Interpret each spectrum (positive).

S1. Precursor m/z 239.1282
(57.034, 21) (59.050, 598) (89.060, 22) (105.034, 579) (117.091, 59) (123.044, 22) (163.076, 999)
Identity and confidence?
Ion C13H19O4+, likely [M+H]+ of C13H18O4; structure open. Confidence 0.98. Retention time: 17.0 min.
Ranked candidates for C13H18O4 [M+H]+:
2-[2-(2-methoxyethoxy)ethoxy]-1-phenylethanone, COCCOCCOCC(=O)c1ccccc1 (0.14)
1-(2-hydroxypropoxy)propan-2-yl benzoate, CC(O)COCC(C)OC(=O)c1ccccc1 (0.09)
not listed (0.77)
Peak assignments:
59.050 C3H7O+
105.034 C7H5O+
117.091 C6H13O2+
163.076 C10H11O2+ loss of C3H8O2

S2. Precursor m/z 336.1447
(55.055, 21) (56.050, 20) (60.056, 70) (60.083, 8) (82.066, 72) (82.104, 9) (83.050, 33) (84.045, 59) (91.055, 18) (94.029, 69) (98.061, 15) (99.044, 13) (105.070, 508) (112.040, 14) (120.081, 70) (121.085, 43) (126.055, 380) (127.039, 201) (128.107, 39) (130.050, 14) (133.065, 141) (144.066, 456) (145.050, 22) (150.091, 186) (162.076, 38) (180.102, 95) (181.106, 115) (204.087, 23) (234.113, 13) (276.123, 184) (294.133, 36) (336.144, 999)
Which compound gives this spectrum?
The ion is C17H22NO6+. Confidence 0.98. Retention time: 17.1 min.
Peak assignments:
55.055 C4H7+
56.050 C3H6N+
82.066 C5H8N+
83.050 C5H7O+
84.045 C4H6NO+
94.029 C5H4NO+
105.070 C8H9+
120.081 C8H10N+
126.055 C6H8NO2+
127.039 C6H7O3+
128.107 C7H14NO+
133.065 C9H9O+
144.066 C6H10NO3+
145.050 C6H9O4+
150.091 C9H12NO+
162.076 C6H12NO4+
180.102 C10H14NO2+
204.087 C8H14NO5+
276.123 C15H18NO4+ loss of C2H4O2
294.133 C15H20NO5+ loss of C2H2O
336.144 C17H22NO6+ (precursor)

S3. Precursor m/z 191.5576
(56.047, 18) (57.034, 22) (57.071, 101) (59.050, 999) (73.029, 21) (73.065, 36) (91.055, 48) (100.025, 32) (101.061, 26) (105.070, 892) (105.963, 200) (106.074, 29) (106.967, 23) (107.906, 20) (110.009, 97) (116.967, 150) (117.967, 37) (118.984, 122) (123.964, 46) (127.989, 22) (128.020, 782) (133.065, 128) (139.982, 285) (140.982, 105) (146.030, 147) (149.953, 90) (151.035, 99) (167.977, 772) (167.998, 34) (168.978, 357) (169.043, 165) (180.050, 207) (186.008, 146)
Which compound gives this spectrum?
Not annotated. Retention time: 17.1 min.

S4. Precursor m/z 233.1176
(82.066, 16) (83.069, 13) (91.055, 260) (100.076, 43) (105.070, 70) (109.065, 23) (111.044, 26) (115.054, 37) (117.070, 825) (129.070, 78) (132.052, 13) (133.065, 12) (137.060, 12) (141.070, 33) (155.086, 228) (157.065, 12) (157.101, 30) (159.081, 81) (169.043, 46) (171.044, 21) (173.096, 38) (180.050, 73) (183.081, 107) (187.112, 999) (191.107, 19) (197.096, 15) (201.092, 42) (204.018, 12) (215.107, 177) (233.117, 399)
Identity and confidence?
Level 2: Dihydrokavain | C14H16O3 | [M+H]+ | COC1=CC(=O)OC(CCc2ccccc2)C1. Belongs to Phenylpropanoids and polyketides / Kavalactones. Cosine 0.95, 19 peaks. Retention time: 17.1 min.
Peak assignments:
91.055 C7H7+ benzyl/tropylium
105.070 C8H9+
109.065 C7H9O+
111.044 C6H7O2+
115.054 C9H7+
117.070 C9H9+
129.070 C10H9+
133.065 C9H9O+
137.060 C8H9O2+ loss of C6H8O
141.070 C11H9+ loss of C3H8O3
155.086 C12H11+ loss of C2H6O3
157.065 C11H9O+ loss of C3H8O2
157.101 C12H13+ loss of C2H4O3
159.081 C11H11O+ loss of C3H6O2
173.096 C12H13O+ loss of C2H4O2
183.081 C13H11O+ loss of CH6O2
187.112 C13H15O+ loss of CH2O2
191.107 C12H15O2+ loss of C2H2O
197.096 C14H13O+ loss of 2 H2O
201.092 C13H13O2+ loss of CH4O
215.107 C14H15O2+ loss of H2O
233.117 C14H17O3+ (precursor)

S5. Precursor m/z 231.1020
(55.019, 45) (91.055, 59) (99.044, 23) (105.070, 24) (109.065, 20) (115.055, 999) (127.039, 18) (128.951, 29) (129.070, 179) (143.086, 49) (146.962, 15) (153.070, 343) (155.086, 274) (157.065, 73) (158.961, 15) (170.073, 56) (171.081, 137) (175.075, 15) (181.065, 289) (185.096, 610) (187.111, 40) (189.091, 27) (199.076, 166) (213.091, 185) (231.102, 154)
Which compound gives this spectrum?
Neutral formula C14H14O3 ([M+H]+); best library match Kawain, SMILES COC1=CC(=O)OC(C=Cc2ccccc2)C1. No standard was run, so an isomer is possible. (Phenylpropanoids and polyketides / Kavalactones). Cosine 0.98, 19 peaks. Retention time: 17.1 min.
Peak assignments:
55.019 C3H3O+
91.055 C7H7+ benzyl/tropylium
99.044 C5H7O2+
109.065 C7H9O+
115.055 C9H7+
127.039 C6H7O3+
129.070 C10H9+
143.086 C11H11+ loss of C3H4O3
153.070 C12H9+ loss of C2H6O3
155.086 C12H11+ loss of C2H4O3
157.065 C11H9O+ loss of C3H6O2
171.081 C12H11O+ loss of C2H4O2
181.065 C13H9O+ loss of CH6O2
185.096 C13H13O+ loss of CH2O2
187.111 C13H15O+ loss of CO2
189.091 C12H13O2+ loss of C2H2O
199.076 C13H11O2+ loss of CH4O
213.091 C14H13O2+ loss of H2O
231.102 C14H15O3+ (precursor)

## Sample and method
Organism or sample type: Piper methysticum
Mass spectrometer: Q Exactive
Study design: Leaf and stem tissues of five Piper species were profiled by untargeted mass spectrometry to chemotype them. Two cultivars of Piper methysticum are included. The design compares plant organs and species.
This injection: strain: Issa; material: leaf
Study: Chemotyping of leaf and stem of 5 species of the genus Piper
Keywords: piper
Accession: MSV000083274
